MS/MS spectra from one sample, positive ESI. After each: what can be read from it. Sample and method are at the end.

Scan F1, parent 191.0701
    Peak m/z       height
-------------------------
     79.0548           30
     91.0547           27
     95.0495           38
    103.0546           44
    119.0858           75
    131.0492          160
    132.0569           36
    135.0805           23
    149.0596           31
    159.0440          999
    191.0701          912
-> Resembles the [M+H-H2O]+ spectrum of Sinapyl alcohol (COc1cc(C=CCO)cc(OC)c1O, m/z 193.0859); the precursor differs by -H2. (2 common, 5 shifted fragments) Ion formula C11H11O3+. The link is tentative. Retention time: 6.0 min.
Annotated peaks: 191.0701 C11H11O3+ (precursor); 159.0440 C10H7O2+ loss of CH4O; 149.0596 C9H9O2+ loss of C2H2O; 135.0805 C9H11O+ loss of C2O2; 131.0492 C9H7O+ loss of C2H4O2; 119.0858 C9H11+ loss of C2O3; 103.0546 C8H7+ loss of C3H4O3; 95.0495 C6H7O+ loss of C5H4O2; 91.0547 C7H7+ loss of C4H4O3; 79.0548 C6H7+ loss of C5H4O3

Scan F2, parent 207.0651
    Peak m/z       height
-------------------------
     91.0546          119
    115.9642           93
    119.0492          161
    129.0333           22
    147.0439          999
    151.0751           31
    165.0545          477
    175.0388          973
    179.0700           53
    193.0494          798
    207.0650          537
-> The ion is C11H11O4+. Confidence 1.00. Retention time: 6.1 min.
Annotated peaks: 207.0650 C11H11O4+ (precursor); 193.0494 C10H9O4+ loss of CH2; 179.0700 C10H11O3+ loss of CO; 175.0388 C10H7O3+ loss of CH4O; 165.0545 C9H9O3+ loss of C2H2O; 147.0439 C9H7O2+ loss of C2H4O2; 119.0492 C8H7O+ loss of C3H4O3; 91.0546 C7H7+ loss of C4H4O4

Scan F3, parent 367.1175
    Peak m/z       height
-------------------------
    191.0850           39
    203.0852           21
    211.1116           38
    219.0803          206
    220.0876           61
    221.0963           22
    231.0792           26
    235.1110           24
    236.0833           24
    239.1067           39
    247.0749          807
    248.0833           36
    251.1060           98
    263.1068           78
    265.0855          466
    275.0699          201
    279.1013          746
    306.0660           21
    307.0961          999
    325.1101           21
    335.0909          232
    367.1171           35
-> Ion C21H19O6+, likely [M+H]+ of C21H18O6; structure open. Confidence 0.74. Retention time: 6.1 min.
Annotated peaks: 367.1171 C21H19O6+ (precursor); 335.0909 C20H15O5+ loss of CH4O; 307.0961 C19H15O4+ loss of C2H4O2; 279.1013 C18H15O3+ loss of C3H4O3; 275.0699 C18H11O3+ loss of C3H8O3; 265.0855 C17H13O3+ loss of C4H6O3; 263.1068 C18H15O2+ loss of C3H4O4; 247.0749 C17H11O2+ loss of C4H8O4; 219.0803 C16H11O+ loss of C5H8O5

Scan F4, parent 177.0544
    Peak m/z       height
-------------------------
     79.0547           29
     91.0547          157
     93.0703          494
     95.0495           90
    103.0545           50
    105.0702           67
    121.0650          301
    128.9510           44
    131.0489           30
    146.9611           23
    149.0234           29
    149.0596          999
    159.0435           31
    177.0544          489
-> The ion is C10H9O3+. Confidence 1.00. Retention time: 6.1 min.
Annotated peaks: 177.0544 C10H9O3+ (precursor); 149.0596 C9H9O2+ loss of CO; 121.0650 C8H9O+ loss of C2O2; 105.0702 C8H9+ loss of C2O3; 103.0545 C8H7+ loss of C2H2O3; 95.0495 C6H7O+ loss of C4H2O2; 93.0703 C7H9+ loss of C3O3; 91.0547 C7H7+ loss of C3H2O3

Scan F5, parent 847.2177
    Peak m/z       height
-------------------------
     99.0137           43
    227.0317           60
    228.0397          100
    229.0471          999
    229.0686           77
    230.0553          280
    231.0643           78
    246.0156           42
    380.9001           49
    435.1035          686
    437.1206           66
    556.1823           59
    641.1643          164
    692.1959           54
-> No annotation. Retention time: 6.1 min.

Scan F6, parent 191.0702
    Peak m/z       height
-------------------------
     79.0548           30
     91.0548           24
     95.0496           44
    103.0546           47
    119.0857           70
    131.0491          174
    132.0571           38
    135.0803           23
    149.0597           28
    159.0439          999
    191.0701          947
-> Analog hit: Sinapyl alcohol | COc1cc(C=CCO)cc(OC)c1O | [M+H-H2O]+ | delta -2.0157 | -H2. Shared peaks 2, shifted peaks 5. Ion formula C11H11O3+. Treat the relationship as a lead only. Retention time: 6.1 min.
Annotated peaks: 191.0701 C11H11O3+ (precursor); 159.0439 C10H7O2+ loss of CH4O; 149.0597 C9H9O2+ loss of C2H2O; 135.0803 C9H11O+ loss of C2O2; 131.0491 C9H7O+ loss of C2H4O2; 119.0857 C9H11+ loss of C2O3; 103.0546 C8H7+ loss of C3H4O3; 95.0496 C6H7O+ loss of C5H4O2; 91.0548 C7H7+ loss of C4H4O3; 79.0548 C6H7+ loss of C5H4O3

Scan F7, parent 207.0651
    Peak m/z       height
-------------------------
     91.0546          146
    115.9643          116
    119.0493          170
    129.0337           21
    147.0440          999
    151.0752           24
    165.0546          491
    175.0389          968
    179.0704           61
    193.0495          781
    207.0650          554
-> The ion is C11H11O4+. Confidence 1.00. Retention time: 6.2 min.
Annotated peaks: 207.0650 C11H11O4+ (precursor); 193.0495 C10H9O4+ loss of CH2; 179.0704 C10H11O3+ loss of CO; 175.0389 C10H7O3+ loss of CH4O; 165.0546 C9H9O3+ loss of C2H2O; 147.0440 C9H7O2+ loss of C2H4O2; 119.0493 C8H7O+ loss of C3H4O3; 91.0546 C7H7+ loss of C4H4O4

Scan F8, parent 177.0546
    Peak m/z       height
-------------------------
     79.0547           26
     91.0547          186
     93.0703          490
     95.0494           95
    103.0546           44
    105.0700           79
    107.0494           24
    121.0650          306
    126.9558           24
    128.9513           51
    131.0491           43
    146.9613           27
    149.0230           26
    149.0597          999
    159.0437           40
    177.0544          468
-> The ion is C10H9O3+. Confidence 1.00. Retention time: 6.2 min.
Annotated peaks: 177.0544 C10H9O3+ (precursor); 159.0437 C10H7O2+ loss of H2O; 149.0597 C9H9O2+ loss of CO; 131.0491 C9H7O+ loss of CH2O2; 121.0650 C8H9O+ loss of C2O2; 105.0700 C8H9+ loss of C2O3; 103.0546 C8H7+ loss of C2H2O3; 95.0494 C6H7O+ loss of C4H2O2; 93.0703 C7H9+ loss of C3O3; 91.0547 C7H7+ loss of C3H2O3

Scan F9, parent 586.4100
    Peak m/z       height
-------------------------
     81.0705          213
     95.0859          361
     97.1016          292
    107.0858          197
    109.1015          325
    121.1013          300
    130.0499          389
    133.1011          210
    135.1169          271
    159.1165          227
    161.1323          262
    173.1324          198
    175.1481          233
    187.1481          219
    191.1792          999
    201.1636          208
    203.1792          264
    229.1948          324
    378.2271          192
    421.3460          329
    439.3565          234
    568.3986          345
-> The ion is C35H56NO6+. Confidence 0.98. Retention time: 6.2 min.
Annotated peaks: 439.3565 C30H47O2+ loss of C5H9NO4; 421.3460 C30H45O+ loss of C5H11NO5; 378.2271 C21H32NO5+; 229.1948 C17H25+; 203.1792 C15H23+; 201.1636 C15H21+; 191.1792 C14H23+; 187.1481 C14H19+; 175.1481 C13H19+; 173.1324 C13H17+; 161.1323 C12H17+; 159.1165 C12H15+; 135.1169 C10H15+; 133.1011 C10H13+; 130.0499 C5H8NO3+; 121.1013 C9H13+; 109.1015 C8H13+; 107.0858 C8H11+; 97.1016 C7H13+; 95.0859 C7H11+; 81.0705 C6H9+

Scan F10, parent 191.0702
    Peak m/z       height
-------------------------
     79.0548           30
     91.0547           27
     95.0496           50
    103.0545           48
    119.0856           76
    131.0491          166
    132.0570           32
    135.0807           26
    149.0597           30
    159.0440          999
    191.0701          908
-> The ion is C11H11O3+. Confidence 1.00. Retention time: 6.2 min.
Annotated peaks: 191.0701 C11H11O3+ (precursor); 159.0440 C10H7O2+ loss of CH4O; 131.0491 C9H7O+ loss of C2H4O2; 119.0856 C9H11+ loss of C2O3; 103.0545 C8H7+ loss of C3H4O3; 95.0496 C6H7O+ loss of C5H4O2

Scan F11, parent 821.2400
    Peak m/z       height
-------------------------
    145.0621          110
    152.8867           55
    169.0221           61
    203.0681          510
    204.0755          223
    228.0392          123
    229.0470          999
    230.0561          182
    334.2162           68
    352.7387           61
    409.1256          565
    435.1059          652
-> No annotation. Retention time: 6.2 min.

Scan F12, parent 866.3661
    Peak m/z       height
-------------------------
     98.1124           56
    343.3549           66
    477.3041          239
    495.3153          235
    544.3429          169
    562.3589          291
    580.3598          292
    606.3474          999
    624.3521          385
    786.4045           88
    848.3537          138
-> Unassigned. Retention time: 6.2 min.

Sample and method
Sample origin: Stachytarpheta cayennensis
MS platform: Q Exactive
Material: plant
Method: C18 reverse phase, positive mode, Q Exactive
Latitude and longitude as deposited: 21.64 N, 158.06 W
Extract: methanol-water (4:1)
Title: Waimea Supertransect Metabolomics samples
